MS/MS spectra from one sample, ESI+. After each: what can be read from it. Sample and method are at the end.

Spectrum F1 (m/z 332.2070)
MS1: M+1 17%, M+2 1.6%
60.081|302 C3H10N+
85.028|767 C4H5O2+
97.101|138 C7H13+
107.086|38
125.096|376 C8H13O+
135.081|40
143.107|50 C8H15O2+ loss of C8H15NO4
144.102|77 C7H14NO2+ loss of C9H16O4
153.091|69 C9H13O2+ loss of C7H17NO4
171.102|999 C9H15O3+ loss of C7H15NO3
172.105|77
189.112|377 C9H17O4+ loss of C7H13NO2
227.128|89 C12H19O4+ loss of C4H11NO2
228.131|35
255.123|169 C13H19O5+ loss of C3H11NO
273.134|226 C13H21O6+ loss of C3H9N
274.137|37
332.207|686 precursor
Interpretation: acylcarnitine; CAR 9:1;O2; C16H29NO6; [M+H]+. Observed at 367 s. Energy setting: 35.

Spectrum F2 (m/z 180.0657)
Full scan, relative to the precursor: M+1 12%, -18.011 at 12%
105.034|999 C7H5O+ loss of C2H5NO2
106.037|85
135.055|35
135.080|26
Interpretation: The ion is C9H10NO3+. Class: Benzene and substituted derivatives. Observed at 367 s. Energy setting: 35.

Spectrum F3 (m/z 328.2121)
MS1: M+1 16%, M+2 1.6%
57.034|503 C3H5O+
60.081|359 C3H10N+
81.070|102 C6H9+
85.028|999 C4H5O2+
93.070|95 C7H9+
107.086|323 C8H11+
121.101|326 C9H13+
123.117|107 C9H15+
125.096|137 C8H13O+
130.050|128 C5H8NO3+ loss of C12H22O2
131.086|97 C10H11+ loss of C7H19NO5
137.096|82 C9H13O+ loss of C8H17NO4
139.112|202 C9H15O+ loss of C8H15NO4
144.102|119 C7H14NO2+ loss of C10H16O3
149.096|476 C10H13O+ loss of C7H17NO4
165.091|140 C10H13O2+ loss of C7H17NO3
167.107|382 C10H15O2+ loss of C7H15NO3
328.212|917 precursor
Interpretation: Fragments are those of a acylcarnitine. Mass fits CAR 10:2;O, C17H29NO5, as [M+H]+. Observed at 366 s. Energy setting: 35.

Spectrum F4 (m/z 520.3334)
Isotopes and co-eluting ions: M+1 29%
85.029|28
87.044|67 C4H7O2+
89.060|999 C4H9O2+
90.063|43
114.066|74
133.086|420 C6H13O3+
134.089|23
137.060|55
163.076|62
177.112|58 C8H17O4+
255.138|22
273.148|31
291.160|34
Interpretation: Level 3: C22H46O12 | [M+NH4]+ | undecaethylene glycol or isomer | OCCOCCOCCOCCOCCOCCOCCOCCOCCOCCOCCO. Compound class: Organooxygen compounds. Observed at 365 s. Energy setting: 35.

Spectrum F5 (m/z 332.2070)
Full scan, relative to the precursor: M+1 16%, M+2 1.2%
60.081|414 C3H10N+
85.028|999 C4H5O2+
86.032|270
97.101|114 C7H13+
98.105|89
125.096|312 C8H13O+
126.099|262
130.065|980 C9H8N+
144.102|73 C7H14NO2+ loss of C9H16O4
170.060|126 C11H8NO+ loss of C5H22O5
171.102|615 C9H15O3+ loss of C7H15NO3
172.105|736
189.112|273 C9H17O4+ loss of C7H13NO2
190.116|337
228.132|121
256.126|184
273.134|74 C13H21O6+ loss of C3H9N
274.137|230
Interpretation: Lipid: CAR 9:1;O2 (C16H29NO6, [M+H]+). Observed at 366 s. Energy setting: 35.

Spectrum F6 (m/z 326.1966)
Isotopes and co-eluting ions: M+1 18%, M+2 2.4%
57.034|49 C3H5O+
60.081|144 C3H10N+
85.028|529 C4H5O2+
105.070|21
109.065|41 C7H9O+
123.081|48 C8H11O+
137.096|126 C9H13O+ loss of C8H15NO4
144.102|55 C7H14NO2+ loss of C10H14O3
147.080|26
149.096|24
157.050|89 C7H9O4+ loss of C10H19NO
165.091|999 C10H13O2+ loss of C7H15NO3
166.094|113
167.106|24
183.102|197 C10H15O3+ loss of C7H13NO2
184.105|20
267.123|67 C14H19O5+ loss of C3H9N
326.196|551 precursor
Interpretation: Lipid: CAR 10:3;O (C17H27NO5, [M+H]+). Only the carbons, unsaturation and extra oxygens of the chain are known. Observed at 366 s. Energy setting: 35.

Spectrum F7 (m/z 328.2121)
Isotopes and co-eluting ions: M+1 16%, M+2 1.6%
57.034|38
60.081|182 C3H10N+
81.070|42 C6H9+
84.044|30
85.028|999 C4H5O2+
93.070|34
95.086|147 C7H11+
107.086|46 C8H11+
109.101|267 C8H13+
123.117|126 C9H15+
130.050|59 C5H8NO3+ loss of C12H22O2
133.101|79 C10H13+ loss of C7H17NO5
137.096|41 C9H13O+ loss of C8H17NO4
144.102|48 C7H14NO2+ loss of C10H16O3
151.112|173 C10H15O+ loss of C7H15NO4
165.091|39
169.122|35
253.144|180 C14H21O4+ loss of C3H9NO
Interpretation: [M+H]+ of CAR 10:2;O, C17H29NO5 (rule-based lipid annotation). Observed at 366 s. Energy setting: 35.

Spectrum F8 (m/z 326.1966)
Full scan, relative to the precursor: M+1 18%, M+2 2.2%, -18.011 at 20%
57.034|40
60.081|120 C3H10N+
81.070|31
85.028|999 C4H5O2+
86.032|43
107.086|28
109.065|70 C7H9O+
123.080|41 C8H11O+
137.096|64 C9H13O+ loss of C8H15NO4
144.102|63 C7H14NO2+ loss of C10H14O3
147.081|59 C10H11O+ loss of C7H17NO4
157.050|215 C7H9O4+ loss of C10H19NO
165.091|600 C10H13O2+ loss of C7H15NO3
166.095|55
183.102|118 C10H15O3+ loss of C7H13NO2
195.076|26
267.123|101 C14H19O5+ loss of C3H9N
326.196|431 precursor
Interpretation: Level 3: CAR 10:3;O | C17H27NO5 | [M+H]+. Observed at 365 s. Energy setting: 35.

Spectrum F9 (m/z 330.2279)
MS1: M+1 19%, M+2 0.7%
60.081|177 C3H10N+
81.070|42 C6H9+
85.028|999 C4H5O2+
86.032|50
95.086|111 C7H11+
100.076|94 C5H10NO+
107.086|48 C8H11+
109.101|299 C8H13+
123.117|132 C9H15+
133.101|68 C10H13+ loss of C7H19NO5
144.102|45 C7H14NO2+ loss of C10H18O3
151.112|168 C10H15O+ loss of C7H17NO4
158.097|36
169.122|33
169.133|53
171.102|58 C9H15O3+ loss of C8H17NO2
253.144|177 C14H21O4+ loss of C3H11NO
330.228|490 precursor
Interpretation: Level 3: CAR 10:1;O | C17H31NO5 | [M+H]+. The places of the oxygens and of any double bond are not determined. Observed at 367 s. Energy setting: 35.

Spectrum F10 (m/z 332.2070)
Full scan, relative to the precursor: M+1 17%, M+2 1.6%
60.081|185 C3H10N+
85.028|506 C4H5O2+
86.032|124
125.096|180 C8H13O+
126.099|135
130.065|999 C9H8N+
170.060|184 C11H8NO+ loss of C5H22O5
171.102|322 C9H15O3+ loss of C7H15NO3
172.105|370
184.076|58
189.112|160 C9H17O4+ loss of C7H13NO2
190.116|149
196.076|60
213.079|57
221.092|51
256.126|109
270.076|51
274.137|105
Interpretation: Lipid: CAR 9:1;O2 (C16H29NO6, [M+H]+). Observed at 367 s. Energy setting: 35.

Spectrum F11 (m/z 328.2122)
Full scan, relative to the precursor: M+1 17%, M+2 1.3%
57.034|583 C3H5O+
60.081|319 C3H10N+
81.070|67 C6H9+
85.028|823 C4H5O2+
93.070|82 C7H9+
107.086|301 C8H11+
111.080|86 C7H11O+
121.101|287 C9H13+
125.096|66 C8H13O+
131.085|77 C10H11+ loss of C7H19NO5
139.112|152 C9H15O+ loss of C8H15NO4
144.102|129 C7H14NO2+ loss of C10H16O3
149.096|466 C10H13O+ loss of C7H17NO4
165.091|57 C10H13O2+ loss of C7H17NO3
167.107|435 C10H15O2+ loss of C7H15NO3
168.110|54
269.139|72 C14H21O5+ loss of C3H9N
328.212|999 precursor
Interpretation: acylcarnitine; CAR 10:2;O; C17H29NO5; [M+H]+. Only the carbons, unsaturation and extra oxygens of the chain are known. Observed at 367 s. Energy setting: 35.

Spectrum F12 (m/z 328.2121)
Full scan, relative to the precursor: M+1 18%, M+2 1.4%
60.081|192 C3H10N+
81.070|49 C6H9+
84.044|42 C4H6NO+
85.028|999 C4H5O2+
95.086|76 C7H11+
107.086|61 C8H11+
109.101|257 C8H13+
123.117|114 C9H15+
129.066|37
130.050|100 C5H8NO3+ loss of C12H22O2
133.101|93 C10H13+ loss of C7H17NO5
137.096|59 C9H13O+ loss of C8H17NO4
144.102|56 C7H14NO2+ loss of C10H16O3
147.076|53
151.112|150 C10H15O+ loss of C7H15NO4
165.091|87 C10H13O2+ loss of C7H17NO3
182.118|36
253.144|151 C14H21O4+ loss of C3H9NO
Interpretation: Fragments are those of a acylcarnitine. Mass fits CAR 10:2;O, C17H29NO5, as [M+H]+. Observed at 365 s. Energy setting: 35.

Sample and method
Mass spectrometer: Thermo Orbitrap Exploris 480
Sample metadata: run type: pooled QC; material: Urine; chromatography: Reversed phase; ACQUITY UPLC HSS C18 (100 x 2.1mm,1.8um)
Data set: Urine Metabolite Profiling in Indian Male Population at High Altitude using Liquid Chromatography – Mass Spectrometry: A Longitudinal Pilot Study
